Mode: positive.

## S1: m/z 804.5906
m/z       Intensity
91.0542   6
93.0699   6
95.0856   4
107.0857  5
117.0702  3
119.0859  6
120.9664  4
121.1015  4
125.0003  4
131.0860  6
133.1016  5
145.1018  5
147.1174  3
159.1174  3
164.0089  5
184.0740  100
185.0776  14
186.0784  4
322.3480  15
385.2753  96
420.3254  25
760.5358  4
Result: Ion formula C47H83NO7P+; adduct and structure open. Class: Glycerophospholipids. (p = 1.00). RT = 1367 s.
Annotated peaks: 385.2753: C25H37O3+; 322.3480: C22H44N+; 184.0740: C5H15NO4P+; 145.1018: C11H13+; 133.1016: C10H13+; 131.0860: C10H11+; 121.1015: C9H13+; 119.0859: C9H11+; 107.0857: C8H11+; 95.0856: C7H11+; 93.0699: C7H9+; 91.0542: C7H7+

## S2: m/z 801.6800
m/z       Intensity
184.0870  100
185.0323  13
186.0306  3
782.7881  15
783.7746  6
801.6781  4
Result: Not annotated. RT = 1377 s

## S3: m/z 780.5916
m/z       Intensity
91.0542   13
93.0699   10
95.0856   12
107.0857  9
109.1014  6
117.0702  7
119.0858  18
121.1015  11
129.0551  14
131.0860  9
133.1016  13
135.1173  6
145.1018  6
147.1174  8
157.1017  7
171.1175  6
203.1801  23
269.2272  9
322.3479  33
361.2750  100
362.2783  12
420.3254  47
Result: Ion formula C45H83NO7P+; adduct and structure open. Class: Glycerophospholipids. (p = 1.00). RT = 1383 s.
Annotated peaks: 361.2750: C23H37O3+; 322.3479: C22H44N+; 269.2272: C20H29+; 203.1801: C15H23+; 171.1175: C13H15+; 157.1017: C12H13+; 147.1174: C11H15+; 145.1018: C11H13+; 135.1173: C10H15+; 133.1016: C10H13+; 131.0860: C10H11+; 129.0551: C6H9O3+; 121.1015: C9H13+; 119.0858: C9H11+; 117.0702: C9H9+; 109.1014: C8H13+; 107.0857: C8H11+; 95.0856: C7H11+; 93.0699: C7H9+; 91.0542: C7H7+

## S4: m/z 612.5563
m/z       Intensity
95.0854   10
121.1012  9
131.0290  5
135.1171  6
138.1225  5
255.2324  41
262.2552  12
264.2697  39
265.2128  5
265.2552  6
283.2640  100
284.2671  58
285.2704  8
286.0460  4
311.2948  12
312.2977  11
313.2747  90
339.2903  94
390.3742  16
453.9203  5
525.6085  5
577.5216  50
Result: Ion formula C37H74NO5+; adduct and structure open. Class: Glycerolipids. (p = 1.00). RT = 1398 s.
Annotated peaks: 577.5216: C37H69O4+ (loss of H2O + NH3); 339.2903: C21H39O3+; 313.2747: C19H37O3+; 311.2948: C20H39O2+; 283.2640: C18H35O2+; 264.2697: C18H34N+; 255.2324: C16H31O2+; 135.1171: C10H15+; 121.1012: C9H13+; 95.0854: C7H11+

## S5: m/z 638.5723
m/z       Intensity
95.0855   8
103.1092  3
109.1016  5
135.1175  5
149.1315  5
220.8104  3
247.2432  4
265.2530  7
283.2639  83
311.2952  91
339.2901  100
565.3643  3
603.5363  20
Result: diacylglycerol; DG 18:1_18:1; C39H72O5; [M+NH4]+. Chain lengths come from the fragments; sn-positions and double-bond positions are open. RT = 1400 s.
Annotated peaks: 603.5363: C39H71O4+ (loss of H2O + NH3); 339.2901: C21H39O3+; 311.2952: C20H39O2+; 283.2639: C18H35O2+; 265.2530: C18H33O+; 135.1175: C10H15+; 109.1016: C8H13+; 95.0855: C7H11+

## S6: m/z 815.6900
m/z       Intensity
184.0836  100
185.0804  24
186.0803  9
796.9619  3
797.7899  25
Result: No annotation. RT = 1404 s

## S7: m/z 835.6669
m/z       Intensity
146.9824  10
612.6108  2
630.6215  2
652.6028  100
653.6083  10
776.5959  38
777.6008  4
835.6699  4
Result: [M+Na]+ of SM 42:2;O2, C47H93N2O6P. (p = 0.94). RT = 1404 s.
Annotated peaks: 835.6699: precursor; 776.5959: C44H84NNaO6P+ (loss of C3H9N); 146.9824: C2H5NaO4P+

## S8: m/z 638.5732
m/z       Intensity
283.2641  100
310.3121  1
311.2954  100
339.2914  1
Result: Ion C39H76NO5+, likely [M+NH4]+ of C39H72O5; structure open. Class: Glycerolipids. (p = 0.99). RT = 1409 s.
Annotated peaks: 311.2954: C20H39O2+; 283.2641: C18H35O2+

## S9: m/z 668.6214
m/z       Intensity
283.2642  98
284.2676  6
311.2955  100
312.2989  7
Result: Best ion formula, uncertain: C41H82NO5+. RT = 1417 s.
Annotated peaks: 311.2955: C20H39O2+; 283.2642: C18H35O2+

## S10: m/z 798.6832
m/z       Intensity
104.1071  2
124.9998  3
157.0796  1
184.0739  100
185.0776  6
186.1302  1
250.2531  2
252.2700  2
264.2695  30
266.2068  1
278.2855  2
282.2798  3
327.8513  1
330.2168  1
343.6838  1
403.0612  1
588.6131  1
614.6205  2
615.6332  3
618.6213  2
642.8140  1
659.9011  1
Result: Level 3: HexCer 18:1;O2/23:0 | C47H91NO8 | [M+H]+. Double-bond positions are not determined. RT = 1440 s.
Annotated peaks: 264.2695: C18H34N+

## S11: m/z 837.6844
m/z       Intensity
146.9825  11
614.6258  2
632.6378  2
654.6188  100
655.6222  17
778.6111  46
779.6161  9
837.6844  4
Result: Ion C47H95N2NaO6P+, likely [M+Na]+ of C47H95N2O6P; structure open. Class: Sphingolipids. (p = 0.99). RT = 1444 s.
Annotated peaks: 837.6844: precursor; 778.6111: C44H86NNaO6P+ (loss of C3H9N); 146.9825: C2H5NaO4P+

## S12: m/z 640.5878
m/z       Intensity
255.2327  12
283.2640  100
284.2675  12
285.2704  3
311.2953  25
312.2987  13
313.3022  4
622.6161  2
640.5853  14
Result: Best ion formula, uncertain: C39H78NO5+. RT = 1457 s.
Annotated peaks: 640.5853: precursor; 311.2953: C20H39O2+; 283.2640: C18H35O2+; 255.2327: C16H31O2+

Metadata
Mass spectrometer: LTQ Velos ETD
Study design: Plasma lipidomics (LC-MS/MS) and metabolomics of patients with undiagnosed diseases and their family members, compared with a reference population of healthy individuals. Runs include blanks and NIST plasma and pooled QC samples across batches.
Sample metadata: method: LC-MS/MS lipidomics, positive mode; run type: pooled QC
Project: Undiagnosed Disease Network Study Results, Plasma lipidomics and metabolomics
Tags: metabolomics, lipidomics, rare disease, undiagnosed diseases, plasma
